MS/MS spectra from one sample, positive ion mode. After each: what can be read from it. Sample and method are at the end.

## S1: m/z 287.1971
84.0808|999[C5H10N+]  85.0841|59  129.1022|163[C6H13N2O+]  130.0861|300[C6H12NO2+]  147.1126|137[C6H15N2O2+]  154.1226|742[C9H16NO+]  155.1259|71  171.1490|48[C9H19N2O+]  217.1547|212[C10H21N2O3+ loss of C4H6O]
Assignment: Likely formula C14H26N2O4 ([M+H]+, ion C14H27N2O4+). Class: Carboxylic acids and derivatives. (p = 0.99). tR 3.7 min.

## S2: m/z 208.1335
77.0391|62[C6H5+]  91.0543|119[C7H7+]  93.0698|135[C7H9+]  103.0542|286[C8H7+]  105.0444|98  121.0647|999[C8H9O+ loss of C4H9NO]  122.0683|101
Assignment: Composition C12H18NO2+; not identified further. (p = 1.00). tR 3.9 min.

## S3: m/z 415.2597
121.0645|999[C8H9O+]  122.0679|89  138.0913|468[C8H12NO+]  139.0942|42  208.1334|641[C12H18NO2+]  209.1366|94
Assignment: Composition C24H35N2O4+; not identified further. (p = 1.00). tR 3.9 min.

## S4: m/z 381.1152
120.0109|33  120.9955|136[C3H5O3S+]  122.0268|148[C3H8NO2S+]  140.0709|55[C7H10NO2+]  144.0475|113[C6H10NOS+]  151.9836|74[C3H6NO2S2+]  153.9986|35  177.9989|87[C5H8NO2S2+]  190.0533|999[C7H12NO3S+]  191.0556|86  192.0689|135[C7H14NO3S+]  241.0315|82[C6H13N2O4S2+]  311.0730|35
Assignment: Likely formula C14H24N2O6S2 ([M+H]+, ion C14H25N2O6S2+). (p = 0.99). tR 3.9 min.
Structure candidates for C14H24N2O6S2 [M+H]+, most likely first: CCCC(=O)NC(CSSCC(NC(=O)CCC)C(=O)O)C(=O)O 48%; CC(C)C(=O)NC(CSSCC(NC(=O)C(C)C)C(=O)O)C(=O)O 15%; CCCC(=O)N(C(=O)CCC)C(CSSCC(N)C(=O)O)C(=O)O 6%; not listed 31%

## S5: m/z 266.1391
91.0544|68[C7H7+]  119.0490|141[C8H7O+]  136.0756|999[C8H10NO+]  137.0597|350[C8H9O2+]  147.0437|55[C9H7O2+]  179.0707|139[C10H11O3+ loss of C4H9NO]  196.0976|48[C10H14NO3+ loss of C4H6O]
Assignment: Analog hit: Tyr-C4:0 | CCCC(=O)NC(Cc1ccc(O)cc1)C(=O)O | [M+H]+ | delta +14.0157 | +CH2. That gives C14H19NO4 ([M+H]+). Reads as one more CH2 (methylated form or homolog). tR 4.2 min.

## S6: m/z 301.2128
84.0808|999[C5H10N+]  85.0844|62  112.0758|41[C6H10NO+]  129.1019|123[C6H13N2O+]  144.1017|343[C7H14NO2+]  145.1059|31  154.1228|590[C9H16NO+]  155.1258|54  161.1288|61[C7H17N2O2+]  171.1485|32  231.1707|219[C11H23N2O3+ loss of C4H6O]
Assignment: Likely formula C15H28N2O4 ([M+H]+, ion C15H29N2O4+). (p = 0.95). tR 4.2 min.

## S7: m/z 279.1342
88.0389|60[C3H6NO2+]  88.0761|41[C4H10NO+]  94.0653|157[C6H8N+]  99.0072|57[C4H3O3+]  104.0485|33  118.0658|98[C8H8N+]  120.0434|224[C7H6NO+]  121.0471|30  132.0441|73[C8H6NO+]  136.0764|222[C8H10NO+]  146.0601|999[C9H8NO+]  147.0632|92  150.0552|74[C8H8NO2+]  174.0548|302[C10H8NO2+]  192.0662|90[C10H10NO3+ loss of C4H9NO]
Assignment: Likely formula C14H18N2O4 ([M+H]+, ion C14H19N2O4+). (p = 0.93). tR 4.3 min.

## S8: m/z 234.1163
87.0264|108[C4H7S+]  88.0398|103  96.0802|94[C6H10N+]  104.0526|999[C4H10NS+]  106.0484|37  116.0703|130[C5H10NO2+]  126.0913|336[C7H12NO+]  127.0946|37  128.1064|35  147.0474|742[C6H11O2S+ loss of C4H9NO]  164.0748|318[C6H14NO2S+ loss of C4H6O]  186.1124|429[C9H16NO3+ loss of CH4S]  187.1187|35
Assignment: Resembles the [M+H]+ spectrum of Met-C4:0 (CCCC(=O)NC(CCSC)C(=O)O, m/z 220.1002); the precursor differs by +CH2. Formula C10H19NO3S, [M+H]+. Reads as one more CH2 (methylated form or homolog). tR 4.3 min.

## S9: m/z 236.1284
103.0541|107[C8H7+]  120.0806|999[C8H10N+ phenylalanine immonium]  121.0838|76  130.0650|103[C9H8N+]  148.0755|61[C9H10NO+ loss of C4H8O2]  166.0859|47[C9H12NO2+ from *NC(Cc1ccccc1)C(=O)O]
Assignment: C13H17NO3, seen as [M+H]+. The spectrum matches Phe-C4:0, OC(=O)C(Cc1ccccc1)NC(=O)CCC (MSI level 2). tR 4.5 min.

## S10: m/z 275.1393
118.0647|180[C8H8N+]  130.0650|190[C9H8N+]  132.0805|279[C9H10N+]  142.0648|112[C10H8N+]  143.0719|58  144.0807|245[C10H10N+]  146.0600|929[C9H8NO+]  147.0632|87  159.0918|778[C10H11N2+]  160.0946|78  170.0602|179[C11H8NO+]  188.0709|999[C11H10NO2+ loss of C4H9NO]  189.0739|103
Assignment: Likely formula C15H18N2O3 ([M+H]+, ion C15H19N2O3+). (p = 1.00). tR 4.5 min.
Structure candidates for C15H18N2O3 [M+H]+, most likely first: C4:0 N-Acyl Tryptophan, CCCC(=O)NC(Cc1c[nH]c2ccccc12)C(=O)O (in silico) 7%; 3-(1H-indol-3-yl)-2-(2-methylpropanamido)propanoic acid, CC(C)C(=O)NC(Cc1c[nH]c2ccccc12)C(=O)O 5%; not listed 88%

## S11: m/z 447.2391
130.0645|125[C9H8N+]  144.0804|999[C10H10N+]  145.0822|101  154.0660|49[C11H8N+]  156.0802|703[C11H10N+]  157.0811|70  158.0987|65  159.0907|44[C10H11N2+]  171.0925|136[C11H11N2+]  172.0993|44  173.1070|573[C11H13N2+]  174.1089|85  199.0870|127[C12H11N2O+]  200.0708|150[C12H10NO2+]  203.0821|195[C11H11N2O2+]  217.0970|254[C12H13N2O2+]  218.1002|48  243.1494|222[C15H19N2O+]  257.1137|67  271.1201|62  273.1357|49  285.1384|194[C20H17N2+]  286.1397|50  297.1396|182[C21H17N2+]  343.1465|45  360.1697|89[C22H22N3O2+ loss of C4H9NO]  430.2141|400[C26H28N3O3+ loss of NH3]  431.2190|104
Assignment: Composition C26H31N4O3+; not identified further. (p = 0.95). tR 4.6 min.

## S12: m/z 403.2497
129.0681|50  130.0651|202[C9H8N+]  144.0804|759[C10H10N+]  145.0830|86  156.0809|999[C11H10N+]  157.0840|108  159.0918|110[C10H11N2+]  173.1076|626[C11H13N2+]  174.1093|93  229.1343|132[C14H17N2O+]  243.1492|117[C15H19N2O+]  257.1088|40  299.1538|236[C21H19N2+]  300.1527|43  386.2202|210  387.2252|66
Assignment: Likely formula C25H30N4O ([M+H]+, ion C25H31N4O+). (p = 0.80). tR 4.9 min.

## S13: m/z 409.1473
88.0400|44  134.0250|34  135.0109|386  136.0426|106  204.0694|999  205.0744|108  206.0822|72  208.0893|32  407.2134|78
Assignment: Unassigned. tR 4.9 min.

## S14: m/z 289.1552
130.0650|132[C9H8N+]  132.0806|266[C9H10N+]  142.0653|95[C10H8N+]  143.0722|80  144.0447|34[C9H6NO+]  159.0917|892[C10H11N2+]  160.0757|999[C10H10NO+]  161.0791|114  169.0756|35[C11H9N2+]  170.0602|226[C11H8NO+]  187.0865|39[C11H11N2O+]  202.0865|617[C12H12NO2+ loss of C4H9NO]  203.0895|81  229.1333|44[C14H17N2O+ loss of C2H4O2]
Assignment: Level 3: related to the [M+H]+ ion of C4:0 N-Acyl Tryptophan, CCCC(=O)NC(Cc1c[nH]c2ccccc12)C(=O)O, with +CH2 (+14.0157 Da). Likely C16H20N2O3, observed as [M+H]+. Likely change: one more CH2 (methylated form or homolog). tR 5.2 min.

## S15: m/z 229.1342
115.0538|47[C9H7+]  117.0583|62  123.0785|50  130.0656|120[C9H8N+ loss of C5H9NO]  131.0736|44  132.0809|634[C9H10N+ loss of C5H7NO]  142.0653|185[C10H8N+ loss of C4H9NO]  144.0807|179[C10H10N+ loss of C4H7NO]  159.0914|999[C10H11N2+ loss of C4H6O]  160.0925|55
Assignment: Composition C14H17N2O+; not identified further. (p = 0.99). tR 5.4 min.

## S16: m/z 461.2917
123.0801|66[C8H11O+]  144.0807|999[C10H10N+]  145.0839|102  161.1090|110  162.1103|51  173.1049|49  214.1217|74  231.1492|133[C14H19N2O+]  281.1705|36  285.1383|184[C20H17N2+]  287.1546|214[C20H19N2+]  372.2136|54  374.2256|139  375.2256|36  461.2852|78
Assignment: Composition C28H37N4O2+; not identified further. Class: Indoles and derivatives. (p = 0.99). tR 6.1 min.
Structure candidates for C14H18N2O [2M+H]+, most likely first: tryptamine-C4:0, CCCC(=O)NCCc1c[nH]c2ccccc12 30%; N-[2-(1H-indol-3-yl)ethyl]-2-methylpropanamide, CC(C)C(=O)NCCc1c[nH]c2ccccc12 10%; not listed 60%

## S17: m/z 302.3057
88.0757|60  106.0857|64  258.2819|24  284.2954|181[C18H38NO+ loss of H2O]  285.2986|24  302.3063|999[C18H40NO2+ (precursor)]
Assignment: Composition C18H40NO2+; not identified further. (p = 1.00). tR 6.1 min.

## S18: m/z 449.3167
144.0809|459[C10H10N+]  145.0837|72  156.0808|32  161.1072|65[C10H13N2+]  203.1441|94  214.1239|40  219.1746|999[C15H23O+]  220.1784|172  231.1497|146[C14H19N2O+]
Assignment: Likely formula C29H40N2O2 ([M+H]+, ion C29H41N2O2+). (p = 0.97). tR 7.7 min.
Structure candidates for C29H40N2O2 [M+H]+, most likely first: CCCC(=O)N(CCc1c[nH]c2ccccc12)Cc1cc(C(C)(C)C)c(O)c(C(C)(C)C)c1 (in silico) 7%; CC(C)C(=O)N(CCc1c[nH]c2ccccc12)Cc1cc(C(C)(C)C)c(O)c(C(C)(C)C)c1 (in silico) 3%; not listed 90%

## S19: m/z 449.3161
144.0802|200[C10H10N+]  203.1420|32  219.1753|999[C15H23O+]  220.1779|212  231.1499|139[C14H19N2O+]
Assignment: Likely formula C29H40N2O2 ([M+H]+, ion C29H41N2O2+). (p = 0.97). tR 8.2 min.
Structure candidates for C29H40N2O2 [M+H]+, most likely first: CCCC(=O)N(CCc1c[nH]c2ccccc12)Cc1cc(C(C)(C)C)c(O)c(C(C)(C)C)c1 (in silico) 7%; CC(C)C(=O)N(CCc1c[nH]c2ccccc12)Cc1cc(C(C)(C)C)c(O)c(C(C)(C)C)c1 (in silico) 3%; not listed 90%

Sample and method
Instrument: maXis
Sample: run type: standard; material: synthetic N-acyl amide mixture from C4:0 fatty acid; method: LC-MS/MS positive mode, maXis Q-ToF
Data set: Synthetic mixtures of acyl amides
Tags: acyl amides, lipid
